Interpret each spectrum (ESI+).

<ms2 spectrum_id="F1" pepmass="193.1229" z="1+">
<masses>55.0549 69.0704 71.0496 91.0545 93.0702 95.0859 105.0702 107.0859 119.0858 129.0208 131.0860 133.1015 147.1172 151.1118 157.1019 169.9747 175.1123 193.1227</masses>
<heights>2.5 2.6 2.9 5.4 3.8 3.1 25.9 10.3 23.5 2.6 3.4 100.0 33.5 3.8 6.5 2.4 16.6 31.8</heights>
<assignment>"" "" "" "C7H7+" "" "" "C8H9+ loss of C4H8O2" "C8H11+ loss of C4H6O2" "C9H11+ loss of C3H6O2" "" "" "C10H13+ loss of C2H4O2" "C11H15+ loss of CH2O2" "" "C12H13+ loss of 2 H2O" "" "C12H15O+ loss of H2O" "C12H17O2+ precursor"</assignment>
</ms2>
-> Composition C12H17O2+; not identified further. Observed at 291 s.

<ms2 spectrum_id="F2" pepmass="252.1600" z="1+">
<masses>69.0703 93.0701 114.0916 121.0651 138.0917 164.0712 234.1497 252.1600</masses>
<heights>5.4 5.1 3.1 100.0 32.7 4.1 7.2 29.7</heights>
<assignment>"C5H9+" "C7H9+" "C6H12NO+" "C8H9O+" "C8H12NO+" "C9H10NO2+ loss of C5H12O" "C14H20NO2+ loss of H2O" "C14H22NO3+ precursor"</assignment>
</ms2>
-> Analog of 3-hydroxypentanoyl tyramine (CCC(O)CC(=O)NCCc1ccc(O)cc1); mass difference +14.0157, +CH2. Formula C14H21NO3, [M+H]+. Suggests one more CH2 (methylated form or homolog). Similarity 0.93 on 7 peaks. Observed at 309 s.

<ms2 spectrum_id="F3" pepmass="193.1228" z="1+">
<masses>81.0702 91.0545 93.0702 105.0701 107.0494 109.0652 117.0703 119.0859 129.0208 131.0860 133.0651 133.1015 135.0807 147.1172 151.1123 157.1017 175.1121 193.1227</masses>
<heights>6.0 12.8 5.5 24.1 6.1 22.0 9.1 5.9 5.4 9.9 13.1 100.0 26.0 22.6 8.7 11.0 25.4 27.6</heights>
<assignment>"C6H9+" "C7H7+" "C7H9+" "C8H9+ loss of C4H8O2" "C7H7O+ loss of C5H10O" "C7H9O+ loss of C5H8O" "C9H9+ loss of C3H8O2" "C9H11+ loss of C3H6O2" "" "C10H11+ loss of C2H6O2" "C9H9O+ loss of C3H8O" "C10H13+ loss of C2H4O2" "C9H11O+ loss of C3H6O" "C11H15+ loss of CH2O2" "C10H15O+ loss of C2H2O" "C12H13+ loss of 2 H2O" "C12H15O+ loss of H2O" "C12H17O2+ precursor"</assignment>
</ms2>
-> Composition C12H17O2+; not identified further. Observed at 253 s.
Ranked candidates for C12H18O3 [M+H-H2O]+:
  0.43 Jasmonic acid, CCC=CCC1C(=O)CCC1CC(=O)O
  0.57 other

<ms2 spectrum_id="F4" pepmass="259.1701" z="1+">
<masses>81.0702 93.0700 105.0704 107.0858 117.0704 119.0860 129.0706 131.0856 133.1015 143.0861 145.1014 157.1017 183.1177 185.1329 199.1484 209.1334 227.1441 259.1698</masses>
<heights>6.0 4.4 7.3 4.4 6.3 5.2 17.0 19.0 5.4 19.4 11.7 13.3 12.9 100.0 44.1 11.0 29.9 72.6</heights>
<assignment>"C6H9+" "C7H9+" "C8H9+" "C8H11+" "C9H9+" "C9H11+" "C10H9+" "C10H11+" "C10H13+" "C11H11+" "C11H13+" "C12H13+" "C14H15+ loss of C3H8O2" "C14H17+ loss of C3H6O2" "C15H19+ loss of C2H4O2" "C16H17+ loss of CH6O2" "C16H19O+ loss of CH4O" "C17H23O2+ precursor"</assignment>
</ms2>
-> Composition C17H23O2+; not identified further. Observed at 294 s.

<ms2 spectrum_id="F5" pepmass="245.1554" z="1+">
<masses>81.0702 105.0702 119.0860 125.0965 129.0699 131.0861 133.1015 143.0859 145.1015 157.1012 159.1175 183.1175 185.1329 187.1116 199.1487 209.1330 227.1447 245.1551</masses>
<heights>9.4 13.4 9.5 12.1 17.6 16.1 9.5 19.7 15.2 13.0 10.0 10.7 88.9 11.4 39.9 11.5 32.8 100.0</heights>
<assignment>"C6H9+" "C8H9+" "C9H11+" "C8H13O+" "C10H9+" "C10H11+" "C10H13+" "C11H11+" "C11H13+" "C12H13+ loss of C4H8O2" "C12H15+ loss of C4H6O2" "C14H15+ loss of C2H6O2" "C14H17+ loss of C2H4O2" "C13H15O+ loss of C3H6O" "C15H19+ loss of CH2O2" "C16H17+ loss of 2 H2O" "" "C16H21O2+ precursor"</assignment>
</ms2>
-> Composition C16H21O2+; not identified further. Observed at 251 s.

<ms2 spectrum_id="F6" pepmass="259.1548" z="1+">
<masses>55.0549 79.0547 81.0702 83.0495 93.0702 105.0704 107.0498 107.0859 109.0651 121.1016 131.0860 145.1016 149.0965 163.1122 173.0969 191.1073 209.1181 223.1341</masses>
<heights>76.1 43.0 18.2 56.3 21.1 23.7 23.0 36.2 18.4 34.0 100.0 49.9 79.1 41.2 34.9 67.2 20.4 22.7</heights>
<assignment>"C4H7+" "C6H7+" "C6H9+" "C5H7O+" "C7H9+" "C8H9+" "C7H7O+" "C8H11+" "C7H9O+" "C9H13+" "C10H11+" "C11H13+" "C10H13O+" "C11H15O+ loss of C2H8O4" "C12H13O+ loss of CH10O4" "C12H15O2+ loss of CH8O3" "C12H17O3+ loss of CH6O2" "C13H19O3+ loss of 2 H2O"</assignment>
</ms2>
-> Composition C13H23O5+; not identified further. Observed at 261 s.

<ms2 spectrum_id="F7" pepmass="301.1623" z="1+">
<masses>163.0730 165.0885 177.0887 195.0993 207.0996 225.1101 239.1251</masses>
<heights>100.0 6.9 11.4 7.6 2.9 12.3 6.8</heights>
<assignment>"C6H7N6+" "C6H9N6+" "" "C7H11N6O+" "" "C8H13N6O2+ loss of C3H8O2" "C9H15N6O2+ loss of C2H6O2"</assignment>
</ms2>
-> C11H21N6O4+; most likely C11H20N6O4 as [M+H]+. No structure assigned. Observed at 245 s.
Ranked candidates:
  0.18 COCNc1nc(N(CO)COC)nc(N(CO)COC)n1 as [M+H-H2O]+
  0.07 COCNc1nc(NC(C)=O)nc(N(COC)COC)n1 as [M+H]+
  0.06 COCN(CO)c1nc(NCO)nc(N(COC)COC)n1 as [M+H-H2O]+
  0.04 COCNc1nc(N(C)COC)nc(N(C=O)COC)n1 as [M+H]+
  0.65 other

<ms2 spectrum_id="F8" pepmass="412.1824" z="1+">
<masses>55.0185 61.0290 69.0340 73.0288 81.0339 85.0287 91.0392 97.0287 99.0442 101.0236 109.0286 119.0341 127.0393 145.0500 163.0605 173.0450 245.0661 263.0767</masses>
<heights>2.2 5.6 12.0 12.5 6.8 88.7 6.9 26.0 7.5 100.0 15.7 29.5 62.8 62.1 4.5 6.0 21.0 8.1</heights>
<assignment>"" "C2H5O2+" "C4H5O+" "C3H5O2+" "C5H5O+" "C4H5O2+" "C3H7O3+" "C5H5O2+" "C5H7O2+" "C4H5O3+" "C6H5O2+" "C4H7O4+" "C6H7O3+" "C6H9O4+" "C6H11O5+" "C7H9O5+" "" "C10H15O8+"</assignment>
</ms2>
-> C16H30NO11+; most likely C16H26O11 as [M+NH4]+. No structure assigned. Observed at 247 s.

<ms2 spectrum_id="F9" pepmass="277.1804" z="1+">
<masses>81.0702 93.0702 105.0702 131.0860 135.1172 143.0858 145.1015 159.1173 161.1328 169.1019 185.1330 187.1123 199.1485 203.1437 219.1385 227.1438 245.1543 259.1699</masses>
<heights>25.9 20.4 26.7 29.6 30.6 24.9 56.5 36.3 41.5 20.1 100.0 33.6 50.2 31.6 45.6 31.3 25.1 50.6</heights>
<assignment>"C6H9+" "C7H9+" "C8H9+" "C10H11+" "C10H15+" "C11H11+" "C11H13+" "C12H15+" "C12H17+" "" "C14H17+ loss of C3H8O3" "C13H15O+ loss of C4H10O2" "C15H19+ loss of C2H6O3" "C14H19O+ loss of C3H6O2" "C14H19O2+ loss of C3H6O" "C16H19O+ loss of CH6O2" "C16H21O2+ loss of CH4O" "C17H23O2+ loss of H2O"</assignment>
</ms2>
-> Level 4: C17H25O3+. Observed at 293 s.

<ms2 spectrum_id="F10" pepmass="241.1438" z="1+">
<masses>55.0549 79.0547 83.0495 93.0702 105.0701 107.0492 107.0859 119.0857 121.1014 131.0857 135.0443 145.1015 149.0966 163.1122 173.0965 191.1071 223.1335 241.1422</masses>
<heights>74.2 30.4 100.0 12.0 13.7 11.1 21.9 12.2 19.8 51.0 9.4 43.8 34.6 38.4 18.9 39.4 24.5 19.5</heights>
<assignment>"C4H7+" "C6H7+" "C5H7O+" "C7H9+" "C8H9+" "C7H7O+" "C8H11+" "C9H11+" "C9H13+" "C10H11+" "" "C11H13+ loss of C2H8O4" "C10H13O+ loss of C3H8O3" "C11H15O+ loss of C2H6O3" "C12H13O+ loss of CH8O3" "C12H15O2+ loss of CH6O2" "C13H19O3+ loss of H2O" "C13H21O4+ precursor"</assignment>
</ms2>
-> Composition C13H21O4+; not identified further. Possibly formed in the source. Observed at 234 s.

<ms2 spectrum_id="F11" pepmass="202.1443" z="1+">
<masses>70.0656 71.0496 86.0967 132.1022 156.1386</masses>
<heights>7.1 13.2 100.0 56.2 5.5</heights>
<assignment>"C4H8N+" "C4H7O+" "C5H12N+" "C6H14NO2+ loss of C4H6O" "C9H18NO+ loss of CH2O2"</assignment>
</ms2>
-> C10H20NO3+; most likely C10H19NO3 as [M+H]+. No structure assigned. Class: Carboxylic acids and derivatives. Observed at 259 s.

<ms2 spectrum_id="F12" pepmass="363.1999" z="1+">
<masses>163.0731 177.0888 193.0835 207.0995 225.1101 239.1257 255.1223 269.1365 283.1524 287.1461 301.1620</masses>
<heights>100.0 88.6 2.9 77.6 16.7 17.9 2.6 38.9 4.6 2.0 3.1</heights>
<assignment>"C6H7N6+" "C7H9N6+" "" "" "" "" "" "C10H17N6O3+ loss of C3H10O3" "C11H19N6O3+ loss of C2H8O3" "" ""</assignment>
</ms2>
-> C13H27N6O6+; most likely C13H26N6O6 as [M+H]+. No structure assigned. Class: Organonitrogen compounds. Observed at 298 s.
Ranked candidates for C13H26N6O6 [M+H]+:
  0.46 COCN(CO)c1nc(N(CO)COC)nc(N(COC)COC)n1
  0.23 COCN(COC)c1nc(N(CO)CO)nc(N(COC)COC)n1
  0.31 other

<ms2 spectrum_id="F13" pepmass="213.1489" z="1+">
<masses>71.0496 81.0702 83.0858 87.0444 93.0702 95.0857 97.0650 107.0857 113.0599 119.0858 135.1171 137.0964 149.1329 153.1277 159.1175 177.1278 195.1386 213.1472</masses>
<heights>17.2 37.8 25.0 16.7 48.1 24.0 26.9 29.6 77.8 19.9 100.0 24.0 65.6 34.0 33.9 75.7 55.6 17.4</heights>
<assignment>"C4H7O+" "C6H9+" "C6H11+" "C4H7O2+" "C7H9+" "C7H11+" "C6H9O+" "C8H11+" "C6H9O2+" "C9H11+ loss of C3H10O3" "C10H15+ loss of C2H6O3" "C9H13O+ loss of C3H8O2" "C11H17+ loss of CH2O2 + H2O" "C10H17O+ loss of C2H4O2" "C12H15+ loss of 3 H2O" "C12H17O+ loss of 2 H2O" "C12H19O2+ loss of H2O" "C12H21O3+ precursor"</assignment>
</ms2>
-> Composition C12H21O3+; not identified further. Observed at 288 s.

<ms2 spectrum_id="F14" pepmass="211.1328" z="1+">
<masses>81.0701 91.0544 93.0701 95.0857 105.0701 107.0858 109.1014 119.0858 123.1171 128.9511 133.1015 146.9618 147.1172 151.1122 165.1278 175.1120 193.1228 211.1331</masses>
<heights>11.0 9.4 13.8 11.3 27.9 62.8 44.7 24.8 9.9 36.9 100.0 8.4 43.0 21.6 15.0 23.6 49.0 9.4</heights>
<assignment>"C6H9+" "C7H7+" "C7H9+" "C7H11+" "C8H9+" "C8H11+" "C8H13+" "C9H11+ loss of C3H8O3" "C9H15+ loss of C3H4O3" "" "C10H13+ loss of C2H6O3" "" "C11H15+ loss of CH2O2 + H2O" "C10H15O+ loss of C2H4O2" "C11H17O+ loss of CH2O2" "C12H15O+ loss of 2 H2O" "C12H17O2+ loss of H2O" "C12H19O3+ precursor"</assignment>
</ms2>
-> Formula C12H18O3, ion [M+H]+. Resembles Jasmonic acid (CCC=CCC1C(=O)CCC1CC(=O)O) but not peak for peak; possibly an isomer. Compound class: Lipids and lipid-like molecules > Fatty Acyls. Observed at 292 s.

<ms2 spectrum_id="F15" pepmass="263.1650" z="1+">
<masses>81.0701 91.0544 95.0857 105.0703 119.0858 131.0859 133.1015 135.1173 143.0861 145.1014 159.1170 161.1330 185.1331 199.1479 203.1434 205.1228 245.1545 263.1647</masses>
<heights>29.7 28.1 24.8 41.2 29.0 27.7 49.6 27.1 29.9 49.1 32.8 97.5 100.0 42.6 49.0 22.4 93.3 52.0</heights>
<assignment>"C6H9+" "C7H7+" "C7H11+" "C8H9+" "C9H11+" "C10H11+" "C10H13+" "C10H15+" "C11H11+" "C11H13+" "C12H15+" "C12H17+" "C14H17+ loss of C2H6O3" "C15H19+ loss of CH2O2 + H2O" "C14H19O+ loss of C2H4O2" "C13H17O2+ loss of C3H6O" "C16H21O2+ loss of H2O" "C16H23O3+ precursor"</assignment>
</ms2>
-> Composition C16H23O3+; not identified further. Observed at 251 s.

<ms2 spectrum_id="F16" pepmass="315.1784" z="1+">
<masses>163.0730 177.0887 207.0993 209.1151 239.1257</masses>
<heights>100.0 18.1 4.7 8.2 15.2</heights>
<assignment>"C6H7N6+" "" "" "C8H13N6O+" "C9H15N6O2+ loss of C3H8O2"</assignment>
</ms2>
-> Composition C12H23N6O4+; not identified further. Another ion of the same compound would help confirm this. Observed at 286 s.

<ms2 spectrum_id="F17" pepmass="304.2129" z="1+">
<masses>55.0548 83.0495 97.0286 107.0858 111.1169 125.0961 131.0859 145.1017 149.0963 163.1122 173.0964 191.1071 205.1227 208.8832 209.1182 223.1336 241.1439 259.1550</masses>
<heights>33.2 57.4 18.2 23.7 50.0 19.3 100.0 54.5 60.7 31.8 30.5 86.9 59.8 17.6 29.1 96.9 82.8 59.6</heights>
<assignment>"C4H7+" "C5H7O+" "C5H5O2+" "C8H11+" "C8H15+" "C8H13O+" "C10H11+" "C11H13+" "C10H13O+" "C11H15O+" "C12H13O+" "C12H15O2+" "C13H17O2+ loss of C2H13NO3" "" "C12H17O3+ loss of C3H13NO2" "C13H19O3+ loss of C2H11NO2" "C13H21O4+ loss of C2H9NO" "C13H23O5+ loss of C2H7N"</assignment>
</ms2>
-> C15H30NO5+; most likely C15H26O5 as [M+NH4]+. No structure assigned. Observed at 237 s.

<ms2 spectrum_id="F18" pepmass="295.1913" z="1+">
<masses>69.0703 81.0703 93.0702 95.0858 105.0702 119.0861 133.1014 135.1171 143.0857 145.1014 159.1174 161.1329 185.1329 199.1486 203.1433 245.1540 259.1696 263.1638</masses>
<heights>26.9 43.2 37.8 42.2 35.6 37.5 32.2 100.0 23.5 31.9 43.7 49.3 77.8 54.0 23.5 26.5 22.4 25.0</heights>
<assignment>"C5H9+" "C6H9+" "C7H9+" "C7H11+" "C8H9+" "C9H11+" "C10H13+" "C10H15+" "C11H11+" "C11H13+" "C12H15+" "C12H17+" "C14H17+" "C15H19+ loss of C2H8O4" "C14H19O+ loss of C3H8O3" "C16H21O2+ loss of CH6O2" "C17H23O2+ loss of 2 H2O" "C16H23O3+ loss of CH4O"</assignment>
</ms2>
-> Composition C17H27O4+; not identified further. Observed at 293 s.

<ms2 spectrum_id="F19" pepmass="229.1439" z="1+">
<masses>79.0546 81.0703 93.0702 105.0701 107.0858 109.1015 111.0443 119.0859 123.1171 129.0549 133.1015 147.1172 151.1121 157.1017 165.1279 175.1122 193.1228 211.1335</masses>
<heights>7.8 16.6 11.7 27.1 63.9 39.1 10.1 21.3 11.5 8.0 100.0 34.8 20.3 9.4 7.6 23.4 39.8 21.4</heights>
<assignment>"C6H7+" "C6H9+" "C7H9+" "C8H9+" "C8H11+" "C8H13+" "C6H7O2+" "C9H11+" "C9H15+" "C6H9O3+" "C10H13+ loss of C2H8O4" "C11H15+ loss of CH6O4" "C10H15O+ loss of C2H6O3" "C12H13+ loss of H8O4" "C11H17O+ loss of CH2O2 + H2O" "C12H15O+ loss of 3 H2O" "C12H17O2+ loss of 2 H2O" "C12H19O3+ loss of H2O"</assignment>
</ms2>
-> C12H21O4+; most likely C12H20O4 as [M+H]+. No structure assigned. Observed at 291 s.

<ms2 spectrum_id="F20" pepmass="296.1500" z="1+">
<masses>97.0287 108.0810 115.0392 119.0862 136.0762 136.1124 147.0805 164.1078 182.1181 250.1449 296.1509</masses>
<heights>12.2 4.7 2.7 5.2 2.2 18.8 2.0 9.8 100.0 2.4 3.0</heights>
<assignment>"C5H5O2+" "C7H10N+" "" "C9H11+" "" "C9H14N+" "" "C10H14NO+" "C10H16NO2+" "" "C15H22NO5+ precursor"</assignment>
</ms2>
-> Composition C15H22NO5+; not identified further. Observed at 235 s.

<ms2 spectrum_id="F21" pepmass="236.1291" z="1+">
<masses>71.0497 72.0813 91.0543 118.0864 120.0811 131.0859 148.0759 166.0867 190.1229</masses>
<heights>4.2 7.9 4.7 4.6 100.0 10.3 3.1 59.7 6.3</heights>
<assignment>"C4H7O+" "" "" "" "C8H10N+ phenylalanine immonium" "" "" "C9H12NO2+ loss of C4H6O" "C12H16NO+ loss of CH2O2"</assignment>
</ms2>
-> Neutral formula C13H17NO3 ([M+H]+); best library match Phe-C4:0, SMILES CCCC(=O)NC(Cc1ccccc1)C(=O)O. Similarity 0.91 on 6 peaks. Observed at 300 s.

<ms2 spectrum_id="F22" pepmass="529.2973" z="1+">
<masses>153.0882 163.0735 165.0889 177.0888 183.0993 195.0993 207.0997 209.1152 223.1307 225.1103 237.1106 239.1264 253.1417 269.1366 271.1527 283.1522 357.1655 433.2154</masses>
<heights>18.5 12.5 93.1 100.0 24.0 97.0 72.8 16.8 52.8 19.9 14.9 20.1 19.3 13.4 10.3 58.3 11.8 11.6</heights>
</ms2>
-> Unassigned. Observed at 284 s.

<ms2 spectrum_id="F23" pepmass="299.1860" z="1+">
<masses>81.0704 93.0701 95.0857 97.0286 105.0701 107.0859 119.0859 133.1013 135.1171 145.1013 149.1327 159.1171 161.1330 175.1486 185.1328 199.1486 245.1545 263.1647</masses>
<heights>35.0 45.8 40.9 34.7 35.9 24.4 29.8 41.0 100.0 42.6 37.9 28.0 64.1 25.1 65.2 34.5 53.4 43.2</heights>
<assignment>"C6H9+" "C7H9+" "C7H11+" "C5H5O2+" "C8H9+" "C8H11+" "C9H11+" "C10H13+" "C10H15+" "C11H13+" "C11H17+" "C12H15+" "C12H17+" "C13H19+" "C14H17+" "C15H19+" "C16H21O2+ loss of 3 H2O" "C16H23O3+ loss of 2 H2O"</assignment>
</ms2>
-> Composition C16H27O5+; not identified further. Observed at 250 s.

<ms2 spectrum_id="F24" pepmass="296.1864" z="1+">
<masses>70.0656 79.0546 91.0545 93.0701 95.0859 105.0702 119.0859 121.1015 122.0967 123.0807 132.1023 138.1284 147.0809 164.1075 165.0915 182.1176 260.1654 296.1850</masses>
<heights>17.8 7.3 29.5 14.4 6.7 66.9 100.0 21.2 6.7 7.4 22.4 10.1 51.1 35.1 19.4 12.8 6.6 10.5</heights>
<assignment>"C4H8N+" "C6H7+" "C7H7+" "C7H9+" "C7H11+" "C8H9+" "C9H11+" "C9H13+" "C8H12N+" "C8H11O+" "C6H14NO2+" "C9H16N+" "C10H11O+" "C10H14NO+" "C10H13O2+" "C10H16NO2+" "C16H22NO2+ loss of 2 H2O" "C16H26NO4+ precursor"</assignment>
</ms2>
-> Composition C16H26NO4+; not identified further. Observed at 301 s.

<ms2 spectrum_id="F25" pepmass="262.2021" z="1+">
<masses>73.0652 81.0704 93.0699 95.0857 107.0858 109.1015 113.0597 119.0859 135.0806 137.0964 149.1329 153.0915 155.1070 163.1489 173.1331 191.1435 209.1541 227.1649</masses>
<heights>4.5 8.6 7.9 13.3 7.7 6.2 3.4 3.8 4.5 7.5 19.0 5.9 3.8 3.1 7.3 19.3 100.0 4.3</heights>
<assignment>"C4H9O+" "C6H9+" "C7H9+" "C7H11+" "C8H11+" "C8H13+" "" "" "C9H11O+" "C9H13O+" "C11H17+" "" "" "" "C13H17+ loss of H11NO4" "C13H19O+ loss of H9NO3" "C13H21O2+ loss of 2 H2O + NH3" "C13H23O3+ loss of H2O + NH3"</assignment>
</ms2>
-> C13H28NO4+; most likely C13H24O4 as [M+NH4]+. No structure assigned. Observed at 309 s.

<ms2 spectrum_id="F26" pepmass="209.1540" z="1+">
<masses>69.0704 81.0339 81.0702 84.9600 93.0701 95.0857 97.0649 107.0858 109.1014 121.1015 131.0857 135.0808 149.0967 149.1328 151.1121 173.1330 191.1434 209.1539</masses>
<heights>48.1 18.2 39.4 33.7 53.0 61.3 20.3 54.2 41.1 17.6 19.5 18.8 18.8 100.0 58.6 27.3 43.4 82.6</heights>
<assignment>"C5H9+" "C5H5O+" "C6H9+" "" "C7H9+" "C7H11+" "C6H9O+" "C8H11+" "C8H13+" "C9H13+ loss of C4H8O2" "C10H11+ loss of C3H10O2" "C9H11O+ loss of C4H10O" "C10H13O+ loss of C3H8O" "C11H17+ loss of C2H4O2" "C10H15O+ loss of C3H6O" "C13H17+ loss of 2 H2O" "C13H19O+ loss of H2O" "C13H21O2+ precursor"</assignment>
</ms2>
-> Composition C13H21O2+; not identified further. Possibly an in-source product of F25. Observed at 308 s.

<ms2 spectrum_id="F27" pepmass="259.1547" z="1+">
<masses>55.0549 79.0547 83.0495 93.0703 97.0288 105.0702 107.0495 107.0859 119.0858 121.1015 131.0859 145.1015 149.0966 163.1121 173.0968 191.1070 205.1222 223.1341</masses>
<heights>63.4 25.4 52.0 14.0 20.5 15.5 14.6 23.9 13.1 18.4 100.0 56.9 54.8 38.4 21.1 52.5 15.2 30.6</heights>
<assignment>"C4H7+" "C6H7+" "C5H7O+" "C7H9+" "C5H5O2+" "C8H9+" "C7H7O+" "C8H11+" "C9H11+" "C9H13+" "C10H11+" "C11H13+" "C10H13O+" "C11H15O+ loss of C2H8O4" "C12H13O+ loss of CH10O4" "C12H15O2+ loss of CH8O3" "C13H17O2+ loss of 3 H2O" "C13H19O3+ loss of 2 H2O"</assignment>
</ms2>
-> Composition C13H23O5+; not identified further. Observed at 237 s.

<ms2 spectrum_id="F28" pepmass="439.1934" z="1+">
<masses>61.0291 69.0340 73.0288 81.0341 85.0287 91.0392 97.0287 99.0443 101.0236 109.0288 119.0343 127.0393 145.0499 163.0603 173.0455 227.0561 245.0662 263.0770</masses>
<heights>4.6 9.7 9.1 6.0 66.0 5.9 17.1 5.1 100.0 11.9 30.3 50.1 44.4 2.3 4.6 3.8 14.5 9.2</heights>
<assignment>"C2H5O2+" "C4H5O+" "C3H5O2+" "C5H5O+" "C4H5O2+" "C3H7O3+" "C5H5O2+" "C5H7O2+" "C4H5O3+" "C6H5O2+" "C4H7O4+" "C6H7O3+" "C6H9O4+" "" "C7H9O5+" "" "C10H13O7+" "C10H15O8+"</assignment>
</ms2>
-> C17H31N2O11+; most likely C17H27NO11 as [M+NH4]+. No structure assigned. Observed at 282 s.

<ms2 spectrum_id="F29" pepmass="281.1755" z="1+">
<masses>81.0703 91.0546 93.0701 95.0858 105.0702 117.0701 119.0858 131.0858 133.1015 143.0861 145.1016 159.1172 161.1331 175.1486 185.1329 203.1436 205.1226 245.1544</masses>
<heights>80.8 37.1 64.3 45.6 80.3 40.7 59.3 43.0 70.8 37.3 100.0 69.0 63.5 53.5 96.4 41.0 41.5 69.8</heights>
<assignment>"C6H9+" "C7H7+" "C7H9+" "C7H11+" "C8H9+" "C9H9+" "C9H11+" "C10H11+" "C10H13+" "C11H11+" "C11H13+" "C12H15+" "C12H17+" "C13H19+" "C14H17+ loss of C2H8O4" "C14H19O+ loss of C2H6O3" "C13H17O2+ loss of C3H8O2" "C16H21O2+ loss of 2 H2O"</assignment>
</ms2>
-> C16H25O4+; most likely C16H24O4 as [M+H]+. No structure assigned. Observed at 265 s.
Ranked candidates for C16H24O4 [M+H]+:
  0.27 CC1CCCC=CC2CC(O)CC2C(O)C=CC(=O)O1
  0.05 CC(=O)C=CC1CCC(=O)C1CCCCCCC(=O)O
  0.68 other

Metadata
Source given for the study: AH 48
Instrument: Q Exactive
Study: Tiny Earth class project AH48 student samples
Keywords: Tiny Earth, AH 48, student experiment
Repository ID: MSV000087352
